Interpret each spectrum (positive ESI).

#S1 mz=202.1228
m/z 174.092, int 44, label C11H12NO+ (C2H4 lost)
m/z 175.095, int 4
m/z 202.123, int 100, label C13H16NO+ precursor
Annotation?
The ion is C13H16NO+. Eluted at 15.3 min.

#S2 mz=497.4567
m/z 55.055, int 9, label C4H7+
m/z 57.071, int 93, label C4H9+
m/z 59.061, int 4
m/z 71.086, int 100, label C5H11+
m/z 83.050, int 10, label C5H7O+
m/z 85.102, int 78, label C6H13+
m/z 87.045, int 4, label C4H7O2+
m/z 88.113, int 8
m/z 91.929, int 5
m/z 91.935, int 3
m/z 99.118, int 15, label C7H15+
m/z 101.060, int 49, label C5H9O2+
m/z 111.045, int 43, label C6H7O2+
m/z 113.133, int 9, label C8H17+
m/z 129.055, int 59, label C6H9O3+
m/z 147.065, int 41, label C6H11O4+
m/z 184.073, int 4
m/z 297.243, int 16, label C18H33O3+
m/z 311.260, int 15, label C19H35O3+
Best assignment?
The ion is C31H61O4+. Eluted at 15.4 min.

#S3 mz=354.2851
m/z 59.050, int 22, label C3H7O+
m/z 87.045, int 12, label C4H7O2+
m/z 101.097, int 3
m/z 103.076, int 100, label C5H11O2+
m/z 104.079, int 4
m/z 119.071, int 4
m/z 163.133, int 3
m/z 175.133, int 6, label C9H19O3+
Which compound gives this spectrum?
C17H40NO6+; most likely C17H36O6 as [M+NH4]+. No structure assigned. Eluted at 15.4 min.
Structure candidates for C17H36O6 [M+NH4]+, most likely first: CCCCOCCOCCOCOCCOCCOCCCC 0.42; other 0.58

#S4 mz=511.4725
m/z 55.055, int 8, label C4H7+
m/z 57.071, int 70, label C4H9+
m/z 59.061, int 6
m/z 71.086, int 100, label C5H11+
m/z 83.050, int 6, label C5H7O+
m/z 85.102, int 66, label C6H13+
m/z 89.060, int 7
m/z 91.931, int 12
m/z 97.102, int 3
m/z 99.118, int 9, label C7H15+
m/z 101.060, int 46, label C5H9O2+
m/z 111.045, int 38, label C6H7O2+
m/z 113.133, int 6, label C8H17+
m/z 129.055, int 38, label C6H9O3+
m/z 147.065, int 32, label C6H11O4+
m/z 311.259, int 26, label C19H35O3+
m/z 469.328, int 10
m/z 470.334, int 9
Annotation?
The ion is C32H63O4+. Likely class: Fatty Acyls. Eluted at 15.4 min.

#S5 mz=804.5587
m/z 57.071, int 17, label C4H9+
m/z 59.061, int 34
m/z 67.055, int 20, label C5H7+
m/z 69.071, int 49, label C5H9+
m/z 71.086, int 31, label C5H11+
m/z 81.071, int 55, label C6H9+
m/z 83.086, int 45, label C6H11+
m/z 95.086, int 46, label C7H11+
m/z 97.102, int 39, label C7H13+
m/z 105.071, int 24, label C8H9+
m/z 107.086, int 20, label C8H11+
m/z 109.102, int 30, label C8H13+
m/z 111.117, int 31, label C8H15+
m/z 121.102, int 15, label C9H13+
m/z 123.117, int 20, label C9H15+
m/z 125.133, int 20, label C9H17+
m/z 133.102, int 27, label C10H13+
m/z 145.101, int 20, label C11H13+
m/z 147.117, int 27, label C11H15+
m/z 149.133, int 15, label C11H17+
m/z 159.117, int 40, label C12H15+
m/z 165.092, int 52, label C10H13O2+
m/z 184.074, int 55
m/z 201.164, int 18, label C15H21+
m/z 245.227, int 21, label C18H29+
m/z 263.237, int 47, label C18H31O+
m/z 281.248, int 44, label C18H33O2+
m/z 317.226, int 20
m/z 333.240, int 33
m/z 349.251, int 26, label C18H38O4P+
m/z 367.337, int 100, label C27H43+
m/z 368.341, int 20
m/z 399.363, int 25, label C28H47O+
m/z 403.313, int 43
m/z 731.596, int 43
m/z 732.602, int 20
Annotation?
Fragments are those of a phosphatidylcholine. Mass fits PC 38:7, C46H78NO8P, as [M+H]+. Eluted at 15.5 min.

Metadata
Species: Homo sapiens
Instrument: Q-Exactive
Preparation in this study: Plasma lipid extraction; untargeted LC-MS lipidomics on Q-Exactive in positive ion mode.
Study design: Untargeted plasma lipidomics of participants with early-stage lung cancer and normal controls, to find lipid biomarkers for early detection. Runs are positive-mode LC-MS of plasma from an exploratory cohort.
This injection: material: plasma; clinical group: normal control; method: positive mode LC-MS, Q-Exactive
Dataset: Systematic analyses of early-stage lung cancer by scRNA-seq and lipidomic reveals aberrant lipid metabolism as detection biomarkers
